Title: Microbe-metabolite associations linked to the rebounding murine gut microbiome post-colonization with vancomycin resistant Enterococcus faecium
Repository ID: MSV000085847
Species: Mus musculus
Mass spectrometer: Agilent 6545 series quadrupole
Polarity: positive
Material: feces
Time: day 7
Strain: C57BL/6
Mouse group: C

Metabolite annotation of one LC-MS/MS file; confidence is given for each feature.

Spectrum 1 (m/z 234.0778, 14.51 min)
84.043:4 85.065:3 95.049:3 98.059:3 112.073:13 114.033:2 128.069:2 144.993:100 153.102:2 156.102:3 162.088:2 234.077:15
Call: Likely formula C7H17NO4S ([M+Na]+, ion C7H17NNaO4S+). Class: Organic sulfonic acids and derivatives. Confidence 0.94.
Assigned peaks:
112.073: C4H11NNaO+
144.993: C3H6NaO3S+
234.077: C7H17NNaO4S+ (precursor)
Candidates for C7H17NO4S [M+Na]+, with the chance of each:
0.54 C[N+](C)(CCO)CCCS(=O)(=O)[O-]
0.46 something else

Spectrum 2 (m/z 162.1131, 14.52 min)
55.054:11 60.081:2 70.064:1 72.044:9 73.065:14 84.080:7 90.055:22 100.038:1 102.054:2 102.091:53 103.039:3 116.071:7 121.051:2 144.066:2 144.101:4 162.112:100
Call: The ion is C7H16NO3+. Confidence 1.00.
Assigned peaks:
55.054: C4H7+
60.081: C3H10N+
72.044: C3H6NO+
73.065: C4H9O+
84.080: C5H10N+
90.055: C3H8NO2+
102.091: C5H12NO+
103.039: C4H7O3+
116.071: C5H10NO2+
144.101: C7H14NO2+
162.112: C7H16NO3+ (precursor)

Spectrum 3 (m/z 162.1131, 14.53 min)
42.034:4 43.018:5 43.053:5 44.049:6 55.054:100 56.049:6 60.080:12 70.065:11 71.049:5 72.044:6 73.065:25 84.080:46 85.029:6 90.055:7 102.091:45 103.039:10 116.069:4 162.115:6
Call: The ion is C7H16NO3+. Confidence 1.00.
Assigned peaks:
42.034: C2H4N+
43.018: C2H3O+
43.053: C3H7+
44.049: C2H6N+
55.054: C4H7+
56.049: C3H6N+
60.080: C3H10N+
70.065: C4H8N+
71.049: C4H7O+
72.044: C3H6NO+
73.065: C4H9O+
84.080: C5H10N+
85.029: C4H5O2+
90.055: C3H8NO2+
102.091: C5H12NO+
103.039: C4H7O3+

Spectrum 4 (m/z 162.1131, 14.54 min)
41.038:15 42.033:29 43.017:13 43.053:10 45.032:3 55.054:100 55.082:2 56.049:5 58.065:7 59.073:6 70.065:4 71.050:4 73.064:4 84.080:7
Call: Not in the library, but it fragments like 2-Hydroxyoctanoic acid (CCCCCCC(O)C(=O)O) offset by +0.9952 = +N -CH. That gives C7H15NO3 ([M+H]+). Treat the relationship as a lead only.
Assigned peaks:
41.038: C3H5+
42.033: C2H4N+
43.017: C2H3O+
43.053: C3H7+
55.054: C4H7+
56.049: C3H6N+

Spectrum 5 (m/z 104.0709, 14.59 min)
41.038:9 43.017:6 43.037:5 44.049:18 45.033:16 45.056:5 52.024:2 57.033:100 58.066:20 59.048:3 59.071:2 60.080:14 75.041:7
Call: [M+H]+ of C4H9NO2. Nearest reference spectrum 3-aminoisobutanoic acid, CC(CN)C(=O)O; the fit is partial, so an isomer is as likely.
Assigned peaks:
41.038: C3H5+
45.033: C2H5O+
57.033: C3H5O+
58.066: C3H8N+

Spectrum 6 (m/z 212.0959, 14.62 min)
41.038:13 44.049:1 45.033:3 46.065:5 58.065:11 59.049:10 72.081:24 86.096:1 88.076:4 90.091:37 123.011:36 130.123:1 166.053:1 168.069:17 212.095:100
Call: The ion is C7H18NO4S+. Confidence 1.00.
Assigned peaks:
41.038: C3H5+
45.033: C2H5O+
46.065: C2H8N+
58.065: C3H8N+
59.049: C3H7O+
72.081: C4H10N+
88.076: C4H10NO+
90.091: C4H12NO+
123.011: C3H7O3S+
168.069: C5H14NO3S+
212.095: C7H18NO4S+ (precursor)

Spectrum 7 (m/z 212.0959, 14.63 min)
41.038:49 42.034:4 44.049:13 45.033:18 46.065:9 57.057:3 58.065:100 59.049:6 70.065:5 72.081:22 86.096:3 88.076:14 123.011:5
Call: The ion is C7H18NO4S+. Confidence 0.98.
Assigned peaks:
41.038: C3H5+
44.049: C2H6N+
45.033: C2H5O+
46.065: C2H8N+
58.065: C3H8N+
59.049: C3H7O+
70.065: C4H8N+
72.081: C4H10N+
88.076: C4H10NO+
123.011: C3H7O3S+

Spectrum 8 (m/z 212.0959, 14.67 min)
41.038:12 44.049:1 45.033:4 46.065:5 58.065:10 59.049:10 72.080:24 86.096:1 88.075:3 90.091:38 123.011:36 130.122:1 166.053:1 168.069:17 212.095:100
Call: The ion is C7H18NO4S+. Confidence 1.00.
Assigned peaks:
41.038: C3H5+
45.033: C2H5O+
46.065: C2H8N+
58.065: C3H8N+
59.049: C3H7O+
72.080: C4H10N+
88.075: C4H10NO+
90.091: C4H12NO+
123.011: C3H7O3S+
168.069: C5H14NO3S+
212.095: C7H18NO4S+ (precursor)

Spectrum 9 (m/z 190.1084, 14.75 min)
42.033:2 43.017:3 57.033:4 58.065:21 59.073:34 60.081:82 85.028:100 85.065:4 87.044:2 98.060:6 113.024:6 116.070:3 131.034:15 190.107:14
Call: Level 3: related to the [M]+ ion of Propionylcarnitine, CCC(=O)OC(CC(=O)O)C[N+](C)(C)C, with -C2H4 (-28.0313 Da). Ion formula C8H16NO4+. Suggests C2H4 fewer (chain two carbons shorter). The scaffold is a hypothesis.
Assigned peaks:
42.033: C2H4N+
57.033: C3H5O+
58.065: C3H8N+
60.081: C3H10N+
85.028: C4H5O2+
116.070: C5H10NO2+
131.034: C5H7O4+
190.107: C8H16NO4+ (precursor)

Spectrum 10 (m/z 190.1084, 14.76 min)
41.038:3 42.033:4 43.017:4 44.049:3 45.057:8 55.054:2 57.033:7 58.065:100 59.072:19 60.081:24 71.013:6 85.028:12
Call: The ion is C8H16NO4+. Confidence 0.99.
Assigned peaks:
42.033: C2H4N+
57.033: C3H5O+
58.065: C3H8N+
60.081: C3H10N+
71.013: C3H3O2+
85.028: C4H5O2+

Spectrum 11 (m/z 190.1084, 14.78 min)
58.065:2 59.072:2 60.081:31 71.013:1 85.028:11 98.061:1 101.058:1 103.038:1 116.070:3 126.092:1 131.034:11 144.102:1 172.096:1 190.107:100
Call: The ion is C8H16NO4+. Confidence 1.00.
Assigned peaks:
58.065: C3H8N+
60.081: C3H10N+
85.028: C4H5O2+
116.070: C5H10NO2+
131.034: C5H7O4+
190.107: C8H16NO4+ (precursor)

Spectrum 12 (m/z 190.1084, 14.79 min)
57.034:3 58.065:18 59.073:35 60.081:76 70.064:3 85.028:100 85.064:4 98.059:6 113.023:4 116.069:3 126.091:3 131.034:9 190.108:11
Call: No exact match. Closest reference: Propionylcarnitine, CCC(=O)OC(CC(=O)O)C[N+](C)(C)C ([M]+ 218.1387), shifted by -28.0313 (-C2H4). That gives C8H16NO4+. Most simply C2H4 fewer (chain two carbons shorter), position undetermined. The link is tentative.
Assigned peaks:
57.034: C3H5O+
58.065: C3H8N+
60.081: C3H10N+
85.028: C4H5O2+
131.034: C5H7O4+
190.108: C8H16NO4+ (precursor)

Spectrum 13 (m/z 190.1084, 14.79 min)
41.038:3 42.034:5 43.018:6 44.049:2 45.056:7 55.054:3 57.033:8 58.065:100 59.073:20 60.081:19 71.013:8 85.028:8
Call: The ion is C8H16NO4+. Confidence 0.99.
Assigned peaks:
42.034: C2H4N+
43.018: C2H3O+
57.033: C3H5O+
58.065: C3H8N+
60.081: C3H10N+
71.013: C3H3O2+
85.028: C4H5O2+

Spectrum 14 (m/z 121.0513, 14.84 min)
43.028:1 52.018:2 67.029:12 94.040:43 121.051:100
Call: [M+H]+, C5H4N4, c1ncnc2[nH]cnc12, Purine [level 2].
Assigned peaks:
52.018: C3H2N+
67.029: C3H3N2+
94.040: C4H4N3+
121.051: C5H5N4+ (precursor)

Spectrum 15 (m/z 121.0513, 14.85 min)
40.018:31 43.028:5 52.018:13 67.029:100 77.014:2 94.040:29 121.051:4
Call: Putatively Purine (C5H4N4, [M+H]+): c1ncc2nc[nH]c2n1.
Assigned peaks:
40.018: C2H2N+
52.018: C3H2N+
67.029: C3H3N2+
94.040: C4H4N3+
121.051: C5H5N4+ (precursor)

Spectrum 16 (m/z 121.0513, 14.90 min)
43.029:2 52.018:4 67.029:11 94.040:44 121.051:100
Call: [M+H]+, C5H4N4, c1ncc2nc[nH]c2n1, Purine [level 2].
Assigned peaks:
52.018: C3H2N+
67.029: C3H3N2+
94.040: C4H4N3+
121.051: C5H5N4+ (precursor)

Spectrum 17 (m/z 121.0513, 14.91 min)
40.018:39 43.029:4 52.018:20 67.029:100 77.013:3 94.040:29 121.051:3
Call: Putatively Purine (C5H4N4, [M+H]+): c1ncc2nc[nH]c2n1.
Assigned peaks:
40.018: C2H2N+
52.018: C3H2N+
67.029: C3H3N2+
94.040: C4H4N3+
121.051: C5H5N4+ (precursor)

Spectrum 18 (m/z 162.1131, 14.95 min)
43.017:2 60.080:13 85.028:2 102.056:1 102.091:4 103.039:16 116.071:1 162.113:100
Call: The ion is C7H16NO3+. Confidence 1.00.
Assigned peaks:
43.017: C2H3O+
60.080: C3H10N+
85.028: C4H5O2+
102.091: C5H12NO+
103.039: C4H7O3+
116.071: C5H10NO2+
162.113: C7H16NO3+ (precursor)

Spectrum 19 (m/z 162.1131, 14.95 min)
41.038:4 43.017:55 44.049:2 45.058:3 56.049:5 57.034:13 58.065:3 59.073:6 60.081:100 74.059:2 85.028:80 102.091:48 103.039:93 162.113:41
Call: The ion is C7H16NO3+. Class: Organonitrogen compounds. Confidence 1.00.
Assigned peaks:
43.017: C2H3O+
56.049: C3H6N+
57.034: C3H5O+
60.081: C3H10N+
85.028: C4H5O2+
102.091: C5H12NO+
103.039: C4H7O3+
162.113: C7H16NO3+ (precursor)

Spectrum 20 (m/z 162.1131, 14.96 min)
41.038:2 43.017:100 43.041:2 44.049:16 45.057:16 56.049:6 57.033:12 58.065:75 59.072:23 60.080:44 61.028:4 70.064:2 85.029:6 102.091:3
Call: The ion is C7H16NO3+. Confidence 1.00.
Assigned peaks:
43.017: C2H3O+
44.049: C2H6N+
56.049: C3H6N+
57.033: C3H5O+
58.065: C3H8N+
60.080: C3H10N+
85.029: C4H5O2+

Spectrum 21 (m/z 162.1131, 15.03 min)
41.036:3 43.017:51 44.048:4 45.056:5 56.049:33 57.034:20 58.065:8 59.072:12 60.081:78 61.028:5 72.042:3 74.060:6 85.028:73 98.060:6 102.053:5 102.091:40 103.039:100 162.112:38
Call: The ion is C7H16NO3+. Confidence 1.00.
Assigned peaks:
43.017: C2H3O+
56.049: C3H6N+
57.034: C3H5O+
58.065: C3H8N+
60.081: C3H10N+
61.028: C2H5O2+
74.060: C3H8NO+
85.028: C4H5O2+
98.060: C5H8NO+
102.091: C5H12NO+
103.039: C4H7O3+
162.112: C7H16NO3+ (precursor)

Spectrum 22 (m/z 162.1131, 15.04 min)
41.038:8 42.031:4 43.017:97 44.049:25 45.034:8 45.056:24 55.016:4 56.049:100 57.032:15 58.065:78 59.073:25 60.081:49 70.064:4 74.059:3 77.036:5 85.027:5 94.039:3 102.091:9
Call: The ion is C7H16NO3+. Confidence 1.00.
Assigned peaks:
41.038: C3H5+
43.017: C2H3O+
44.049: C2H6N+
45.034: C2H5O+
56.049: C3H6N+
58.065: C3H8N+
60.081: C3H10N+
102.091: C5H12NO+

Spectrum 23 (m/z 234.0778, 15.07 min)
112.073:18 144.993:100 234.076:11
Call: Likely formula C7H17NO4S ([M+Na]+, ion C7H17NNaO4S+). Class: Organic sulfonic acids and derivatives. Confidence 0.98.
Assigned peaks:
112.073: C4H11NNaO+
144.993: C3H6NaO3S+
234.076: C7H17NNaO4S+ (precursor)
Candidates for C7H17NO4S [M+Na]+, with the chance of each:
0.23 C[N+](C)(CCO)CCCS(=O)(=O)[O-]
0.04 CCN(CCO)CCCS(=O)(=O)O (in silico)
0.73 something else

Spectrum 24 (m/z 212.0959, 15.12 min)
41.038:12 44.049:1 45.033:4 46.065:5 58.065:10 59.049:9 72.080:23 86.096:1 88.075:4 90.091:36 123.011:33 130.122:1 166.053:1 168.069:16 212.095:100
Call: The ion is C7H18NO4S+. Confidence 1.00.
Assigned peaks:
41.038: C3H5+
45.033: C2H5O+
46.065: C2H8N+
58.065: C3H8N+
59.049: C3H7O+
72.080: C4H10N+
88.075: C4H10NO+
90.091: C4H12NO+
123.011: C3H7O3S+
168.069: C5H14NO3S+
212.095: C7H18NO4S+ (precursor)

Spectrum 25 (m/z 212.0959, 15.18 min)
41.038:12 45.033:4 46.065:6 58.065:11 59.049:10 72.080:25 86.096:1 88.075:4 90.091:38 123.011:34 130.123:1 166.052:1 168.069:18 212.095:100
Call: The ion is C7H18NO4S+. Confidence 1.00.
Assigned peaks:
41.038: C3H5+
45.033: C2H5O+
46.065: C2H8N+
58.065: C3H8N+
59.049: C3H7O+
72.080: C4H10N+
88.075: C4H10NO+
90.091: C4H12NO+
123.011: C3H7O3S+
168.069: C5H14NO3S+
212.095: C7H18NO4S+ (precursor)

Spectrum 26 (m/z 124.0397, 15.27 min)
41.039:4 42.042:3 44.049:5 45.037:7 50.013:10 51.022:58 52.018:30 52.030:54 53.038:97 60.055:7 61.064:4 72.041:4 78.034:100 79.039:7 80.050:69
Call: C6H5NO2, seen as [M+H]+. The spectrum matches nicotinic acid, c1ncccc1C(=O)O (MSI level 2). Ambiguous: Isonicotinic acid (O=C(O)c1ccncc1) fits too.
Assigned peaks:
51.022: C4H3+
52.018: C3H2N+
53.038: C4H5+
78.034: C5H4N+
80.050: C5H6N+

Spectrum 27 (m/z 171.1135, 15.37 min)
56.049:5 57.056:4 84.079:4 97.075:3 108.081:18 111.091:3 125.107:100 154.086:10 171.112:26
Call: The ion is C8H15N2O2+. Confidence 1.00.
Assigned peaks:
56.049: C3H6N+
108.081: C7H10N+
125.107: C7H13N2+
154.086: C8H12NO2+
171.112: C8H15N2O2+ (precursor)

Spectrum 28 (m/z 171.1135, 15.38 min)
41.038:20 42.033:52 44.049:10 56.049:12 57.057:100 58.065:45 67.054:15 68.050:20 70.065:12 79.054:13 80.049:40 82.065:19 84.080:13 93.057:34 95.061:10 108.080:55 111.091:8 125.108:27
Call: Likely formula C8H14N2O2 ([M+H]+, ion C8H15N2O2+). Confidence 0.94.
Assigned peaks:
41.038: C3H5+
42.033: C2H4N+
44.049: C2H6N+
56.049: C3H6N+
58.065: C3H8N+
67.054: C5H7+
68.050: C4H6N+
70.065: C4H8N+
79.054: C6H7+
80.049: C5H6N+
82.065: C5H8N+
84.080: C5H10N+
93.057: C6H7N+•
108.080: C7H10N+
111.091: C6H11N2+
125.108: C7H13N2+

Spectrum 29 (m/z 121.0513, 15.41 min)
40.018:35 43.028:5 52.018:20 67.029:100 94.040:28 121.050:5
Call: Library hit: Purine; C5H4N4; [M+H]+; c1ncc2nc[nH]c2n1.
Assigned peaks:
40.018: C2H2N+
52.018: C3H2N+
67.029: C3H3N2+
94.040: C4H4N3+
121.050: C5H5N4+ (precursor)
